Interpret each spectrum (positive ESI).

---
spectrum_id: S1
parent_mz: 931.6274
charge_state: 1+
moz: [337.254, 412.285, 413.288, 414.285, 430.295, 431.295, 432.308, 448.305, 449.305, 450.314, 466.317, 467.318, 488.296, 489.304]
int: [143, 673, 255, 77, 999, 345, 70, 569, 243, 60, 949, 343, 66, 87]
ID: The ion is C52H87N2O12+. Observed at 5.1 min.
Fragment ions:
  337.254 C24H33O+
  412.285 C26H38NO3+
  414.285 C22H40NO6+
  430.295 C26H40NO4+
  448.305 C26H42NO5+
  449.305 C30H41O3+
  466.317 C26H44NO6+
  488.296 C35H38NO+
  489.304 C20H45N2O11+

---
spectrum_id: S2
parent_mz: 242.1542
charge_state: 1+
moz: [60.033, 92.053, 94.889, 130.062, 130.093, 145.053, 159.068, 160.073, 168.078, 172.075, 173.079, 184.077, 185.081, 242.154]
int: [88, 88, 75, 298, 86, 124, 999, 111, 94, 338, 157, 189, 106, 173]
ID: The ion is C16H20NO+. Likely class: Quinolines and derivatives. Observed at 5.4 min.
Fragment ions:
  145.053 C9H7NO+•
  159.068 C10H9NO+•
  172.075 C11H10NO+
  242.154 precursor

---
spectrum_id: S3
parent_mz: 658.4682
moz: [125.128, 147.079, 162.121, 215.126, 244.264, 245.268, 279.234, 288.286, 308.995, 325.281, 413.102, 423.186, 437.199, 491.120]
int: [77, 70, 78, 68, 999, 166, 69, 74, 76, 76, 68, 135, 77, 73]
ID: No annotation. Observed at 6.0 min.

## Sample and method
Organism or sample type: Homo sapiens sputum microbiota with fermented food microbes
Instrument: maXis
Treatment: co-culture with fermented food FF10
Material: cystic fibrosis sputum
Project: CF Sputum vs. Food
